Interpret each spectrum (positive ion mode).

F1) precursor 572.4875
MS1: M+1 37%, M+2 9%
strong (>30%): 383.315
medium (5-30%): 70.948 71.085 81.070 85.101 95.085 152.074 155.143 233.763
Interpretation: Level 3: TG 30:0 | C33H62O6 | [M+NH4]+. Only the total of carbons and double bonds is known. RT 1162 s. Energy setting: 40.
Peaks:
- m/z 71.085 C5H11+
- m/z 81.070 C6H9+
- m/z 85.101 C6H13+
- m/z 95.085 C7H11+
- m/z 155.143 C10H19O+
- m/z 383.315 C23H43O4+

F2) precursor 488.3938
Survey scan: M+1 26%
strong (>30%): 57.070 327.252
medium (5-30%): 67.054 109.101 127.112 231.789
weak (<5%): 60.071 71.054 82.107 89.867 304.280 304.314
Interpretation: Tentative composition C27H54NO6+. RT 1163 s. Energy setting: 40.
Peaks:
- m/z 57.070 C4H9+
- m/z 67.054 C5H7+
- m/z 109.101 C8H13+
- m/z 127.112 C8H15O+
- m/z 327.252 C19H35O4+

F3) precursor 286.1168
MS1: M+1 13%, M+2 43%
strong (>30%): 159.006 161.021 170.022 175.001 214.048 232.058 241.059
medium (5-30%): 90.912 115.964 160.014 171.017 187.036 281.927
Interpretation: No confident match or formula. RT 1163 s. Energy setting: 40.

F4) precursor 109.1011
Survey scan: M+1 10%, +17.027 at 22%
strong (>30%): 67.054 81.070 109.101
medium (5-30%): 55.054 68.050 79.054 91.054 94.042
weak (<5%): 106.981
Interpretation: Ion formula C8H13+; adduct and structure open. Possibly formed in the source. Estimated probability 1.00. RT 1163 s. Energy setting: 40.
Peaks:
- m/z 55.054 C4H7+ (C4H6 lost)
- m/z 67.054 C5H7+ (C3H6 lost)
- m/z 79.054 C6H7+ (C2H6 lost)
- m/z 81.070 C6H9+ (C2H4 lost)
- m/z 109.101 C8H13+ (precursor)

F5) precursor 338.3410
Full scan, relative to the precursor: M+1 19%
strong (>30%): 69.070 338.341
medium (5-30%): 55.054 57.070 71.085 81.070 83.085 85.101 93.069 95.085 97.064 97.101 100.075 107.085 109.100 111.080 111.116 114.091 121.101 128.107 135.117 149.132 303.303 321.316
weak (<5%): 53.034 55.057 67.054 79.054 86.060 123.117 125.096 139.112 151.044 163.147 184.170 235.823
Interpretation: FA 22:1 amide, C22H43NO, [M+H]+ (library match). Compound class: fatty acid amide. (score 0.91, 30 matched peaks). RT 1164 s. Energy setting: 40.
Peaks:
- m/z 55.054 C4H7+
- m/z 57.070 C4H9+
- m/z 67.054 C5H7+
- m/z 69.070 C5H9+
- m/z 71.085 C5H11+
- m/z 79.054 C6H7+
- m/z 81.070 C6H9+
- m/z 83.085 C6H11+
- m/z 85.101 C6H13+
- m/z 86.060 C4H8NO+
- m/z 93.069 C7H9+
- m/z 95.085 C7H11+
- m/z 97.064 C6H9O+
- m/z 97.101 C7H13+
- m/z 100.075 C5H10NO+
- m/z 107.085 C8H11+
- m/z 109.100 C8H13+
- m/z 111.080 C7H11O+
- m/z 111.116 C8H15+
- m/z 114.091 C6H12NO+
- m/z 121.101 C9H13+
- m/z 123.117 C9H15+
- m/z 125.096 C8H13O+
- m/z 128.107 C7H14NO+
- m/z 135.117 C10H15+
- m/z 139.112 C9H15O+
- m/z 149.132 C11H17+
- m/z 303.303 C22H39+ (H2O + NH3 lost)
- m/z 321.316 C22H41O+ (NH3 lost)
- m/z 338.341 C22H44NO+ (precursor)

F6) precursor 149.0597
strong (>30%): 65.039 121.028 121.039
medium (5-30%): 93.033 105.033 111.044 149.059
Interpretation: Ion formula C9H9O2+; adduct and structure open. Estimated probability 1.00. RT 1164 s. Energy setting: 40.
Peaks:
- m/z 65.039 C5H5+ (C4H4O2 lost)
- m/z 93.033 C6H5O+ (C3H4O lost)
- m/z 105.033 C7H5O+ (C2H4O lost)
- m/z 111.044 C6H7O2+ (C3H2 lost)
- m/z 121.028 C7H5O2+ (C2H4 lost)
- m/z 149.059 C9H9O2+ (precursor)
Chance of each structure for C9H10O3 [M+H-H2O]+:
- Ethyl salicylate, CCOC(=O)c1ccccc1O (0.20)
- 2-Ethoxybenzoic acid, CCOc1ccccc1C(=O)O (0.03)
- not listed (0.77)

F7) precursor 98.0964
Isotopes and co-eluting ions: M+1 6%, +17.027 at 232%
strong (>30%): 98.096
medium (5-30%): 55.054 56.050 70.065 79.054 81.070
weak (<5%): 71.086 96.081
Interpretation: Ion formula C6H12N+; adduct and structure open. Estimated probability 0.99. RT 1165 s. Energy setting: 40.
Peaks:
- m/z 55.054 C4H7+ (C2H5N lost)
- m/z 56.050 C3H6N+ (C3H6 lost)
- m/z 70.065 C4H8N+ (C2H4 lost)
- m/z 71.086 C5H11+ (HCN lost)
- m/z 81.070 C6H9+ (NH3 lost)
- m/z 98.096 C6H12N+ (precursor)

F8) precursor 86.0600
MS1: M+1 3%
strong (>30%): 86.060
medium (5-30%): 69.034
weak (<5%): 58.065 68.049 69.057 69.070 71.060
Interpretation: Ion formula C4H8NO+; adduct and structure open. Estimated probability 1.00. RT 1165 s. Energy setting: 40.
Peaks:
- m/z 58.065 C3H8N+ (CO lost)
- m/z 68.049 C4H6N+ (H2O lost)
- m/z 69.034 C4H5O+ (NH3 lost)
- m/z 86.060 C4H8NO+ (precursor)

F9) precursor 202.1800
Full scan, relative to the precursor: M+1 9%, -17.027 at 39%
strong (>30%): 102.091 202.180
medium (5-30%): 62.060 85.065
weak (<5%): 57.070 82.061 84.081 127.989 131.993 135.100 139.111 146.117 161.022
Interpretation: C11H23NO2, seen as [M+H]+. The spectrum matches 4-Hydroxy-1-(2-hydroxyethyl)-2,2,6,6-tetramethylpiperidine, CC1(C)CC(O)CC(C)(C)N1CCO (MSI level 2). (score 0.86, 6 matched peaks). RT 1165 s. Energy setting: 40.
Peaks:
- m/z 57.070 C4H9+
- m/z 62.060 C2H8NO+
- m/z 84.081 C5H10N+ tetrahydropyridinium (piperidine type)
- m/z 85.065 C5H9O+
- m/z 102.091 C5H12NO+
- m/z 146.117 C7H16NO2+ (C4H8 lost)
- m/z 202.180 C11H24NO2+ (precursor)

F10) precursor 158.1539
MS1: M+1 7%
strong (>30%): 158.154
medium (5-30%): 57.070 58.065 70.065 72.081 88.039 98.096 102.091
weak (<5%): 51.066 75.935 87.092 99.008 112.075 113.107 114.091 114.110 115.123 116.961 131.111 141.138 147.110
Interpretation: Ion C9H20NO+, likely [M+H]+ of C9H19NO; structure open. Estimated probability 0.94. RT 1165 s. Energy setting: 40.
Peaks:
- m/z 57.070 C4H9+
- m/z 58.065 C3H8N+
- m/z 70.065 C4H8N+ (C5H12O lost)
- m/z 72.081 C4H10N+ (C5H10O lost)
- m/z 98.096 C6H12N+ (C3H8O lost)
- m/z 102.091 C5H12NO+ (C4H8 lost)
- m/z 114.091 C6H12NO+ (C3H8 lost)
- m/z 158.154 C9H20NO+ (precursor)
Chance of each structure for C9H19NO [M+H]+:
- N,N-dibutylformamide, CCCCN(C=O)CCCC (0.14)
- 3-methyl-N-(2-methylpropyl)butanamide, CC(C)CNC(=O)CC(C)C (0.04)
- not listed (0.82)

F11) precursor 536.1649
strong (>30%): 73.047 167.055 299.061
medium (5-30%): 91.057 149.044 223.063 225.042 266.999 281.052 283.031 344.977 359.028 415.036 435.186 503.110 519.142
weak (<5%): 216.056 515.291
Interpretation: No annotation. RT 1166 s. Energy setting: 40.

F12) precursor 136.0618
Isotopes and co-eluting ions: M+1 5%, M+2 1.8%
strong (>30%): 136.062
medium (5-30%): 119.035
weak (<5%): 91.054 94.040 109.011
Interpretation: Ion formula C5H6N5+; adduct and structure open. Likely class: Imidazopyrimidines. Estimated probability 1.00. RT 1166 s. Energy setting: 40.
Peaks:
- m/z 94.040 C4H4N3+ (CH2N2 lost)
- m/z 119.035 C5H3N4+ (NH3 lost)
- m/z 136.062 C5H6N5+ (precursor)

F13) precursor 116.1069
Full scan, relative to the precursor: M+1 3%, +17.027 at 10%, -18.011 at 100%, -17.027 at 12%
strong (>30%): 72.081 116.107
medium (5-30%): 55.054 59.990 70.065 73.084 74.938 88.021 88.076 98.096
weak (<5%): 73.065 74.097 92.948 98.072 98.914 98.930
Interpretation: Ion formula C6H14NO+; adduct and structure open. Estimated probability 1.00. RT 1167 s. Energy setting: 40.
Peaks:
- m/z 55.054 C4H7+ (C2H7NO lost)
- m/z 70.065 C4H8N+ (C2H6O lost)
- m/z 72.081 C4H10N+ (C2H4O lost)
- m/z 73.065 C4H9O+ (C2H5N lost)
- m/z 74.097 C4H12N+ (C2H2O lost)
- m/z 88.076 C4H10NO+ (C2H4 lost)
- m/z 98.096 C6H12N+ (H2O lost)
- m/z 116.107 C6H14NO+ (precursor)

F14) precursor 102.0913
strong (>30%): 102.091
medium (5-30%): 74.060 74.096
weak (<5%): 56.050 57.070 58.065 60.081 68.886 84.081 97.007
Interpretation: Ion formula C5H12NO+; adduct and structure open. Likely class: Carboxylic acids and derivatives. Estimated probability 1.00. RT 1167 s. Energy setting: 40.
Peaks:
- m/z 56.050 C3H6N+ (C2H6O lost)
- m/z 57.070 C4H9+ (CH3NO lost)
- m/z 58.065 C3H8N+ (C2H4O lost)
- m/z 60.081 C3H10N+ (C2H2O lost)
- m/z 74.060 C3H8NO+ (C2H4 lost)
- m/z 74.096 C4H12N+ (CO lost)
- m/z 84.081 C5H10N+ (H2O lost)
- m/z 102.091 C5H12NO+ (precursor)

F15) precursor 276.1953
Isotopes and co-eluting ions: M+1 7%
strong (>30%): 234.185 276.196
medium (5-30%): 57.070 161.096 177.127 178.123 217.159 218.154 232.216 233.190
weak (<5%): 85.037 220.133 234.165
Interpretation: Ion formula C17H26NO2+; adduct and structure open. Estimated probability 0.93. RT 1167 s. Energy setting: 40.
Peaks:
- m/z 57.070 C4H9+
- m/z 161.096 C11H13O+
- m/z 177.127 C12H17O+ (C5H9NO lost)
- m/z 178.123 C11H16NO+ (C6H10O lost)
- m/z 217.159 C15H21O+ (C2H5NO lost)
- m/z 218.154 C14H20NO+ (C3H6O lost)
- m/z 220.133 C13H18NO2+ (C4H8 lost)
- m/z 233.190 C16H25O+ (HNCO lost)
- m/z 234.185 C15H24NO+ (C2H2O lost)
- m/z 276.196 C17H26NO2+ (precursor)

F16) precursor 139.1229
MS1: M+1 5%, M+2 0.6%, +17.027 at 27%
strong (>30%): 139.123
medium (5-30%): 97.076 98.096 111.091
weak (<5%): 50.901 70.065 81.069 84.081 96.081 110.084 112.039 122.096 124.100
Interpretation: Ion formula C8H15N2+; adduct and structure open. Estimated probability 0.98. RT 1167 s. Energy setting: 40.
Peaks:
- m/z 70.065 C4H8N+ (C4H7N lost)
- m/z 81.069 C6H9+ (C2H6N2 lost)
- m/z 84.081 C5H10N+ (C3H5N lost)
- m/z 96.081 C6H10N+ (C2H5N lost)
- m/z 97.076 C5H9N2+ (C3H6 lost)
- m/z 98.096 C6H12N+ (C2H3N lost)
- m/z 111.091 C6H11N2+ (C2H4 lost)
- m/z 122.096 C8H12N+ (NH3 lost)
- m/z 139.123 C8H15N2+ (precursor)

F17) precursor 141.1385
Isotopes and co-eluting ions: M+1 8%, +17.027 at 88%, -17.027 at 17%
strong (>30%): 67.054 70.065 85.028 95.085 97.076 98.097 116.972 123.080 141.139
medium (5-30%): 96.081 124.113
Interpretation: Ion formula C8H17N2+; adduct and structure open. Estimated probability 0.97. RT 1168 s. Energy setting: 40.
Peaks:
- m/z 67.054 C5H7+ (C3H10N2 lost)
- m/z 70.065 C4H8N+ (C4H9N lost)
- m/z 95.085 C7H11+ (CH6N2 lost)
- m/z 96.081 C6H10N+ (C2H7N lost)
- m/z 97.076 C5H9N2+ (C3H8 lost)
- m/z 98.097 C6H12N+ (C2H5N lost)
- m/z 124.113 C8H14N+ (NH3 lost)
- m/z 141.139 C8H17N2+ (precursor)

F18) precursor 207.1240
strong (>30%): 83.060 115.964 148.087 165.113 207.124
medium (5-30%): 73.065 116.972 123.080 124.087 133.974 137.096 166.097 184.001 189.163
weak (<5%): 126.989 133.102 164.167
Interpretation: Ion formula C10H15N4O+; adduct and structure open. Estimated probability 0.95. RT 1168 s. Energy setting: 40.
Peaks:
- m/z 73.065 C4H9O+
- m/z 83.060 C4H7N2+
- m/z 123.080 C8H11O+ (C2H4N4 lost)
- m/z 124.087 C6H10N3+ (C4H5NO lost)
- m/z 148.087 C8H10N3+ (C2H5NO lost)
- m/z 165.113 C8H13N4+ (C2H2O lost)
- m/z 166.097 C8H12N3O+ (C2H3N lost)
- m/z 207.124 C10H15N4O+ (precursor)

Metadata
Instrument: Thermo Q Exactive HF-X Orbitrap
Method: data-dependent MS/MS, positive mode
Run type: pooled QC
Run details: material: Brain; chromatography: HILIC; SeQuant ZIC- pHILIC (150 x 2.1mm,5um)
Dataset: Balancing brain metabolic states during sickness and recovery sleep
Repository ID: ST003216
